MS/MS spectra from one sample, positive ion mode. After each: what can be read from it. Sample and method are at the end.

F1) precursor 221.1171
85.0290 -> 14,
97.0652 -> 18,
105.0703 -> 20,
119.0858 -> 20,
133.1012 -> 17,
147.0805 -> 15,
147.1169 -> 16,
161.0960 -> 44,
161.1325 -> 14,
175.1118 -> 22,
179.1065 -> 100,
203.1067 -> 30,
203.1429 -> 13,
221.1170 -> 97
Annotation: C13H17O3+; most likely C13H16O3 as [M+H]+. No structure assigned. Confidence 0.78. It comes off at 8.0 min.
Annotated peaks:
- 85.0290: C4H5O2+ loss of C9H12O
- 97.0652: C6H9O+ loss of C7H8O2
- 105.0703: C8H9+ loss of C5H8O3
- 119.0858: C9H11+ loss of C4H6O3
- 147.0805: C10H11O+ loss of C3H6O2
- 147.1169: C11H15+ loss of C2H2O3
- 161.0960: C11H13O+ loss of C2H4O2
- 175.1118: C12H15O+ loss of CH2O2
- 179.1065: C11H15O2+ loss of C2H2O
- 203.1067: C13H15O2+ loss of H2O
- 221.1170: C13H17O3+ precursor
Chance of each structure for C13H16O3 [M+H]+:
- CC(=O)C=CC12OC1(C)C=CC(=O)C2(C)C (0.18)
- other (0.82)

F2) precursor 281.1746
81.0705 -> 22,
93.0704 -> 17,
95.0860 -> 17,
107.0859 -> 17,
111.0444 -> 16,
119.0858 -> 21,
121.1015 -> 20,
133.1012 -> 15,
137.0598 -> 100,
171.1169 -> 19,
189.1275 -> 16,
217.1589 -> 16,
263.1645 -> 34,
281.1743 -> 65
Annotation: C16H25O4+; most likely C16H24O4 as [M+H]+. No structure assigned. Confidence 0.79. It comes off at 8.0 min.
Annotated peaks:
- 81.0705: C6H9+
- 93.0704: C7H9+ loss of C9H16O4
- 95.0860: C7H11+ loss of C9H14O4
- 107.0859: C8H11+ loss of C8H14O4
- 111.0444: C6H7O2+ loss of C10H18O2
- 119.0858: C9H11+ loss of C7H14O4
- 137.0598: C8H9O2+ loss of C8H16O2
- 171.1169: C13H15+ loss of C3H10O4
- 189.1275: C13H17O+ loss of C3H8O3
- 217.1589: C15H21O+ loss of CH2O2 + H2O
- 263.1645: C16H23O3+ loss of H2O
- 281.1743: C16H25O4+ precursor
Chance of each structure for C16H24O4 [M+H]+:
- CC1CCCC=CC2CC(O)CC2C(O)C=CC(=O)O1 (0.13)
- other (0.87)

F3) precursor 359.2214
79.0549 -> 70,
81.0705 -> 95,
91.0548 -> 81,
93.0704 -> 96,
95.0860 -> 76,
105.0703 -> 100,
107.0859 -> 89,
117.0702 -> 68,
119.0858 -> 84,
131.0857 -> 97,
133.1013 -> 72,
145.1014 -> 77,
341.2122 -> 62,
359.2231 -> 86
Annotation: C22H31O4+; most likely C22H30O4 as [M+H]+. No structure assigned. Confidence 0.96. It comes off at 8.2 min.
Annotated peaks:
- 79.0549: C6H7+
- 81.0705: C6H9+
- 91.0548: C7H7+
- 93.0704: C7H9+
- 95.0860: C7H11+
- 105.0703: C8H9+
- 107.0859: C8H11+
- 117.0702: C9H9+
- 119.0858: C9H11+
- 341.2122: C22H29O3+ loss of H2O
- 359.2231: C22H31O4+ precursor
Chance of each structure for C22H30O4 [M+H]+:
- Canrenoic acid, CC12CCC(=O)C=C1C=CC1C2CCC2(C)C1CCC2(O)CCC(=O)O (0.24)
- 13-epi-13-J4-NeuroP, CCC1C(=O)C=CC1C=CC(O)CC=CCC=CCC=CCCC(=O)O (0.04)
- other (0.72)

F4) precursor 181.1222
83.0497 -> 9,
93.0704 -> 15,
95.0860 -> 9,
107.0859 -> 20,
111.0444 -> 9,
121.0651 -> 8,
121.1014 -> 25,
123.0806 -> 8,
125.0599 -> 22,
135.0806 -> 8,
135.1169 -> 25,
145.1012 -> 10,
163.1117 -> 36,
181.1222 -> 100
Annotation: [M+H]+ of C11H16O2. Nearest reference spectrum Dihydroactinidiolide, CC1(C)CCCC2(C)OC(=O)C=C12; the fit is partial, so an isomer is as likely. It comes off at 8.2 min.
Annotated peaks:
- 93.0704: C7H9+ loss of C4H8O2
- 95.0860: C7H11+ loss of C4H6O2
- 107.0859: C8H11+ loss of C3H6O2
- 111.0444: C6H7O2+ loss of C5H10
- 121.0651: C8H9O+ loss of C3H8O
- 125.0599: C7H9O2+ loss of C4H8
- 135.1169: C10H15+ loss of CH2O2
- 163.1117: C11H15O+ loss of H2O
- 181.1222: C11H17O2+ precursor

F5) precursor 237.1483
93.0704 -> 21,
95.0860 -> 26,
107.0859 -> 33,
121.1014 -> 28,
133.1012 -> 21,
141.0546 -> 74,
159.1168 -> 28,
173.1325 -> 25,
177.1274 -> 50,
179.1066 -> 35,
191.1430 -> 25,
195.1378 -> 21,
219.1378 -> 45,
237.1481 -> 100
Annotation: C14H21O3+ fits the precursor and fragments; [M+H]+ of C14H20O3. Structure not assigned. It comes off at 8.2 min.
Annotated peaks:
- 93.0704: C7H9+ loss of C7H12O3
- 95.0860: C7H11+ loss of C7H10O3
- 107.0859: C8H11+ loss of C6H10O3
- 141.0546: C7H9O3+ loss of C7H12
- 159.1168: C12H15+ loss of C2H6O3
- 173.1325: C13H17+ loss of CH2O2 + H2O
- 177.1274: C12H17O+ loss of C2H4O2
- 179.1066: C11H15O2+ loss of C3H6O
- 191.1430: C13H19O+ loss of CH2O2
- 195.1378: C12H19O2+ loss of C2H2O
- 219.1378: C14H19O2+ loss of H2O
- 237.1481: C14H21O3+ precursor

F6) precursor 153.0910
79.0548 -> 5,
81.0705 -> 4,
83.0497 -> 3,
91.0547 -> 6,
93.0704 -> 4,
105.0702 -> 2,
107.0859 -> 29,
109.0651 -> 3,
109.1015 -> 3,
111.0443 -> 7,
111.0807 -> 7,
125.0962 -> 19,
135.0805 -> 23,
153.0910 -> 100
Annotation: Composition C9H13O2+; not identified further. Confidence 1.00. It comes off at 8.2 min.
Annotated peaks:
- 79.0548: C6H7+ loss of C3H6O2
- 81.0705: C6H9+ loss of C3H4O2
- 83.0497: C5H7O+ loss of C4H6O
- 91.0547: C7H7+ loss of C2H6O2
- 93.0704: C7H9+ loss of C2H4O2
- 105.0702: C8H9+ loss of CH4O2
- 107.0859: C8H11+ loss of CH2O2
- 109.0651: C7H9O+ loss of C2H4O
- 109.1015: C8H13+ loss of CO2
- 111.0443: C6H7O2+ loss of C3H6
- 111.0807: C7H11O+ loss of C2H2O
- 125.0962: C8H13O+ loss of CO
- 153.0910: C9H13O2+ precursor

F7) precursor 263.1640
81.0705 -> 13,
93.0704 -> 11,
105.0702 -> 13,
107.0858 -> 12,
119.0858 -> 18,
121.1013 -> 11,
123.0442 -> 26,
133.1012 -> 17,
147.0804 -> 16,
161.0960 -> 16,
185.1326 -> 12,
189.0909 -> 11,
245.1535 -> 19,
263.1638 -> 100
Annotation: Composition C16H23O3+; not identified further. Confidence 1.00. It comes off at 8.2 min.
Annotated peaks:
- 81.0705: C6H9+ loss of C10H14O3
- 93.0704: C7H9+ loss of C9H14O3
- 105.0702: C8H9+ loss of C8H14O3
- 107.0858: C8H11+ loss of C8H12O3
- 119.0858: C9H11+ loss of C7H12O3
- 123.0442: C7H7O2+ loss of C9H16O
- 147.0804: C10H11O+ loss of C6H12O2
- 161.0960: C11H13O+ loss of C5H10O2
- 185.1326: C14H17+ loss of C2H6O3
- 189.0909: C12H13O2+ loss of C4H10O
- 245.1535: C16H21O2+ loss of H2O
- 263.1638: C16H23O3+ precursor

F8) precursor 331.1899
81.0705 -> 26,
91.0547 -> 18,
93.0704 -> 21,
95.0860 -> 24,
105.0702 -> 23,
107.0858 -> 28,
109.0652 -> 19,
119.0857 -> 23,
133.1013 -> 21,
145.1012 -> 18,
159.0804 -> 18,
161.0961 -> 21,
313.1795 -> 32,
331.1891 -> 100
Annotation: Composition C20H27O4+; not identified further. Confidence 0.99. It comes off at 8.2 min.
Annotated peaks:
- 81.0705: C6H9+
- 91.0547: C7H7+
- 93.0704: C7H9+
- 95.0860: C7H11+
- 105.0702: C8H9+
- 107.0858: C8H11+
- 109.0652: C7H9O+
- 119.0857: C9H11+
- 159.0804: C11H11O+ loss of C9H16O3
- 161.0961: C11H13O+ loss of C9H14O3
- 313.1795: C20H25O3+ loss of H2O
- 331.1891: C20H27O4+ precursor

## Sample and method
Source given for the study: environmental samples
MS platform: Q Exactive
Method: IODA acquisition, positive mode
Material: seawater dissolved organic matter
Study: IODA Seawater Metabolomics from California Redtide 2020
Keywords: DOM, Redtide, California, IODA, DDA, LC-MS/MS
